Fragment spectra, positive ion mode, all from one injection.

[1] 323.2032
55.054/7 [C4H7+],
81.069/5 [C6H9+],
85.100/4 [C6H13+],
105.069/17 [C8H9+],
107.048/8 [C7H7O+],
107.084/5 [C8H11+],
117.069/40 [C9H9+],
131.085/100 [C10H11+ loss of C12H16O2],
163.075/15 [C10H11O2+ loss of C12H16],
173.132/32 [C13H17+ loss of C9H10O2],
277.194/11 [C21H25+ loss of CH2O2],
291.191/5
Call: The ion is C22H27O2+. Confidence 0.99. Eluted at 10.4 min.

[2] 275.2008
43.054/42 [C3H7+],
55.017/47 [C3H3O+],
55.054/30 [C4H7+],
57.069/78 [C4H9+],
71.084/32,
79.055/44 [C6H7+ loss of C12H20O2],
83.085/32 [C6H11+ loss of C12H16O2],
93.069/72 [C7H9+ loss of C11H18O2],
99.077/24,
105.069/27 [C8H9+ loss of C10H18O2],
106.084/31,
121.028/27 [C7H5O2+ loss of C11H22],
121.099/40 [C9H13+ loss of C9H14O2],
123.119/48,
131.084/42 [C10H11+ loss of C8H16O2],
133.101/100 [C10H13+ loss of C8H14O2],
139.108/31,
145.101/46 [C11H13+ loss of C7H14O2],
151.112/44 [C10H15O+ loss of C8H12O],
151.144/35,
161.095/30 [C11H13O+ loss of C7H14O],
177.126/32 [C12H17O+ loss of C6H10O],
215.088/36,
233.034/83,
257.188/24 [C18H25O+ loss of H2O],
257.265/25,
261.141/26,
275.198/94 [C18H27O2+ precursor]
Call: The ion is C18H27O2+. Confidence 1.00. Eluted at 10.6 min.

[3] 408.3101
72.089/7,
74.097/17,
83.087/8,
95.084/7 [C7H11+],
108.051/14,
137.094/8,
161.130/10,
175.146/18,
184.075/9 [C12H10NO+],
229.155/10,
230.162/9,
233.138/10,
239.183/8,
253.016/7,
258.157/9,
283.279/8,
285.183/12,
289.142/10,
290.217/8,
313.216/9 [C21H29O2+ loss of C3H13NO2],
337.252/56 [C24H33O+ loss of H9NO3],
338.248/11 [C23H32NO+ loss of CH10O3],
345.280/16,
354.248/11,
355.262/100 [C24H35O2+ loss of 2 H2O + NH3],
356.263/24,
372.260/17,
373.271/38 [C24H37O3+ loss of H2O + NH3]
Call: Likely formula C24H38O4 ([M+NH4]+, ion C24H42NO4+). Class: Steroids and steroid derivatives. Confidence 0.91. Eluted at 10.6 min.
Possible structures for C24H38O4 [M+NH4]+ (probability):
  30% 3a,7k-chenodeoxy-cholic-acid, CC(CCC(=O)O)C1CCC2C3C(=O)CC4CC(O)CCC4(C)C3CCC12C
  14% 7alpha-hydroxy-3-oxo-5beta-cholan-24-oate, CC(CCC(=O)O)C1CCC2C3C(O)CC4CC(=O)CCC4(C)C3CCC12C
  4% Apocholic acid, CC(CCC(=O)O)C1CCC2=C3CCC4CC(O)CCC4(C)C3CC(O)C21C
  52% other

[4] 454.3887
44.050/25 [C2H6N+],
60.081/21 [C3H10N+],
85.028/59 [C4H5O2+],
94.072/10,
109.100/10 [C8H13+],
110.074/10,
121.101/10 [C9H13+],
153.126/10 [C10H17O+],
157.082/13,
160.117/14,
161.132/14 [C12H17+],
195.122/12,
197.988/10,
201.125/13 [C14H17O+],
209.152/12 [C13H21O2+],
249.264/13,
277.210/17,
288.168/11,
313.211/19,
313.272/16 [C19H37O3+ loss of C8H15NO],
336.257/13,
373.303/11,
383.289/15,
395.313/11 [C24H43O4+ loss of C3H9N],
401.302/20,
401.326/15,
419.315/20,
454.388/100 [C27H52NO4+ precursor]
Call: Fragments are those of a acylcarnitine. Mass fits CAR 20:1, C27H51NO4, as [M+H]+. Eluted at 10.9 min.

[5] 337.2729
55.053/17 [C4H7+],
57.033/46 [C3H5O+],
57.070/92 [C4H9+],
67.054/36 [C5H7+],
69.069/77 [C5H9+],
71.083/19,
72.090/29,
79.054/32 [C6H7+],
81.069/67 [C6H9+],
83.085/100 [C6H11+],
91.053/17 [C7H7+],
93.070/58 [C7H9+],
95.085/18 [C7H11+],
97.062/29,
97.100/20 [C7H13+],
115.076/21,
135.081/22,
136.986/18,
137.130/25,
153.017/21,
154.128/18,
170.997/34,
175.149/42,
185.010/49,
209.008/19,
253.073/21,
319.265/17,
337.271/56 [C21H37O3+ precursor]
Call: The ion is C21H37O3+. Confidence 0.97. Eluted at 11.1 min.

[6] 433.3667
43.055/10 [C3H7+],
57.070/23 [C4H9+],
69.070/12 [C5H9+],
71.087/23,
81.070/8 [C6H9+],
85.101/14 [C6H13+],
95.085/10 [C7H11+],
97.067/5,
97.101/11 [C7H13+],
105.068/5,
109.101/11 [C8H13+],
125.059/5 [C7H9O2+],
131.084/9 [C10H11+],
133.101/7 [C10H13+],
135.081/10 [C9H11O+],
147.115/6 [C11H15+],
149.130/5,
150.091/5,
177.161/7,
261.252/6,
287.268/5,
317.245/5 [C21H33O2+ loss of C7H16O],
321.283/8,
359.292/7 [C24H39O2+ loss of C4H10O],
373.310/5 [C25H41O2+ loss of C3H8O],
415.355/100 [C28H47O2+ loss of H2O],
416.360/5,
433.364/32 [C28H49O3+ precursor]
Call: Level 4: C28H49O3+. Eluted at 11.9 min.

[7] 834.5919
103.074/11 [C5H11O2+],
128.107/11 [C7H14NO+],
184.073/28 [C9H12O4+•],
236.232/5,
237.234/10,
246.025/7,
381.128/6 [C22H21O6+],
429.088/18,
441.303/7 [C21H45O9+],
444.939/9,
474.470/8,
492.477/100 [C32H62NO2+],
493.479/8,
510.493/11,
513.304/6,
553.256/6,
574.487/7,
752.636/8,
766.564/7 [C40H80NO12+ loss of C4H4O],
774.162/11,
776.983/11,
796.784/11,
799.571/6,
811.590/10,
816.581/49 [C44H82NO12+ loss of H2O],
817.593/23,
818.517/6,
834.598/34 [C44H84NO13+ precursor]
Call: Likely formula C44H83NO13 ([M+H]+, ion C44H84NO13+). Confidence 0.98. Eluted at 12.5 min.

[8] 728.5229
184.072/100 [C5H15NO4P+],
728.519/49 [C40H75NO8P+ precursor]
Call: phosphatidylcholine; PC 32:3; C40H74NO8P; [M+H]+. Eluted at 13.0 min.

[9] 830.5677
184.073/96 [C5H15NO4P+],
830.568/100 [C48H81NO8P+ precursor]
Call: The ion is C48H81NO8P+. Class: Glycerophospholipids. Confidence 0.95. Eluted at 13.4 min.

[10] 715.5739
184.073/100 [C5H15NO4P+],
185.074/4,
655.979/4,
715.569/29 [C40H80N2O6P+ precursor]
Call: Fragments are those of a sphingomyelin. Mass fits SM 35:2;O2, C40H79N2O6P, as [M+H]+. Eluted at 13.4 min.

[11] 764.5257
623.502/100 [C41H67O4+ loss of C2H8NO4P],
624.506/15,
666.480/6 [C38H69NO6P+ loss of C5H6O2],
725.554/30,
726.562/11,
743.462/4,
764.519/10 [C43H75NO8P+ precursor]
Call: [M+H]+ of PE 38:6, C43H74NO8P (rule-based lipid annotation). Eluted at 13.4 min.

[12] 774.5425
81.069/4 [C6H9+],
93.069/7 [C7H9+],
95.082/6,
109.100/5 [C8H13+],
133.063/4 [C9H9O+],
226.163/6,
257.187/4 [C18H25O+],
385.272/100 [C25H37O3+],
386.276/11,
390.276/52,
391.276/6,
508.278/7 [C27H43NO6P+],
633.523/18 [C43H69O3+ loss of C2H8NO4P]
Call: Likely formula C45H76NO7P ([M+H]+, ion C45H77NO7P+). Class: Glycerophospholipids. Confidence 0.96. Eluted at 13.8 min.

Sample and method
Sample origin: Homo sapiens
MS platform: 6545 Q-TOF LC/MS
Run details: dose: 5 uL injection; method: reversed-phase LC
Title: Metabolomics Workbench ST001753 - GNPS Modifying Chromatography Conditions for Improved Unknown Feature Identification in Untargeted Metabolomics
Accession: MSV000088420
